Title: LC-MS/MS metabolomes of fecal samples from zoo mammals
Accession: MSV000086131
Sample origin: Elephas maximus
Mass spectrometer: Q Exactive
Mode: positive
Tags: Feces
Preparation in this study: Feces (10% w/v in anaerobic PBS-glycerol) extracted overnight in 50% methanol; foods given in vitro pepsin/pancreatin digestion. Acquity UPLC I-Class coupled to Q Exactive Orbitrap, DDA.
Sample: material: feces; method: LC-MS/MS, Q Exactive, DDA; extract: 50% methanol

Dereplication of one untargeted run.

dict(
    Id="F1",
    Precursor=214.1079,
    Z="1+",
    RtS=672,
    data=[(214.1085,1000,"precursor"),(173.0822,979,"C9H9N4+ (loss of C2H3N)"),(132.0558,450,"C7H6N3+ (loss of C4H6N2)"),(174.0899,287,"C9H10N4+•"),(187.0972,143,"C10H11N4+ (loss of HCN)")]
)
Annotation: The ion is C11H12N5+.

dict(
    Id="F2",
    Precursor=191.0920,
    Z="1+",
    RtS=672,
    data=[(149.0821,1000,"C7H9N4+ (loss of C2H2O)"),(149.9306,597),(108.9040,433),(191.0925,165,"precursor"),(67.0293,152,"C3H3N2+"),(148.0867,60,"C8H10N3+ (loss of HNCO)"),(150.0891,52),(150.1020,52),(108.0554,51,"C5H6N3+ (loss of C4H5NO)"),(80.0498,50,"C5H6N+")]
)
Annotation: The ion is C9H11N4O+.

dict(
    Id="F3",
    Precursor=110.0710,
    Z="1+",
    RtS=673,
    data=[(110.0713,1000,"precursor"),(69.0448,329,"C3H5N2+ (loss of C2H3N)"),(68.0496,130,"C4H6N+ (loss of CH2N2)"),(83.0604,73,"C4H7N2+ (loss of HCN)"),(81.0447,51,"C4H5N2+ (loss of CH3N)"),(56.0498,49,"C3H6N+ (loss of C2H2N2)"),(95.0599,36),(93.0447,34,"C5H5N2+ (loss of NH3)"),(54.0342,30,"C3H4N+ (loss of C2H4N2)"),(82.0652,27)]
)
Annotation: The ion is C5H8N3+.

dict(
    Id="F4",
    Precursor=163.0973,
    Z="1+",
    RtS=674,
    data=[(163.0978,1000,"precursor"),(122.0713,889,"C6H8N3+ (loss of C2H3N)"),(54.0342,493,"C3H4N+"),(81.0447,430,"C4H5N2+ (loss of C4H6N2)"),(136.0869,307,"C7H10N3+ (loss of HCN)"),(140.0817,176),(123.0793,147,"C6H9N3+•"),(82.0526,81),(121.0643,67),(95.0603,51,"C5H7N2+ (loss of C3H4N2)")]
)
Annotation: The ion is C8H11N4+.

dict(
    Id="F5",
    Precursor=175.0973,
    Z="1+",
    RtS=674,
    data=[(175.0979,1000,"precursor"),(134.0713,492,"C7H8N3+ (loss of C2H3N)"),(135.0791,458,"C7H9N3+•"),(148.0869,113,"C8H10N3+ (loss of HCN)"),(133.0636,106,"C7H7N3+•"),(93.0448,103,"C5H5N2+ (loss of C4H6N2)"),(107.0603,87,"C6H7N2+ (loss of C3H4N2)"),(111.0552,54),(132.0810,31),(173.0822,26)]
)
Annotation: The ion is C9H11N4+.

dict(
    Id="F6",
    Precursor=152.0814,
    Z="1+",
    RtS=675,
    data=[(152.0818,1000,"precursor"),(110.0714,607,"C5H8N3+ (loss of C2H2O)"),(122.0712,351,"C6H8N3+ (loss of CH2O)"),(83.0602,335,"C4H7N2+ (loss of C3H3NO)"),(111.0553,268,"C5H7N2O+ (loss of C2H3N)"),(111.0792,233),(97.0762,227,"C5H9N2+ (loss of C2HNO)"),(69.0448,204,"C3H5N2+ (loss of C4H5NO)"),(111.0916,100),(124.0872,100,"C6H10N3+ (loss of CO)")]
)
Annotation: The ion is C7H10N3O+.

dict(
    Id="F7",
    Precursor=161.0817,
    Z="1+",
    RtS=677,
    data=[(161.0822,1000,"precursor"),(120.0557,997,"C6H6N3+ (loss of C2H3N)"),(121.0636,300,"C6H7N3+•"),(138.0662,198),(134.0714,97,"C7H8N3+ (loss of HCN)"),(79.0291,89,"C4H3N2+ (loss of C4H6N2)"),(93.0449,78,"C5H5N2+ (loss of C3H4N2)"),(133.0635,52),(119.0608,33)]
)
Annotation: The ion is C8H9N4+.

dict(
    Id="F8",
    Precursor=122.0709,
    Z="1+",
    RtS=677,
    data=[(82.0525,1000),(122.0713,503,"precursor"),(81.0447,196,"C4H5N2+ (loss of C2H3N)"),(120.0556,66),(95.0603,58,"C5H7N2+ (loss of HCN)"),(54.0342,52,"C3H4N+ (loss of C3H4N2)")]
)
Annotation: The ion is C6H8N3+.
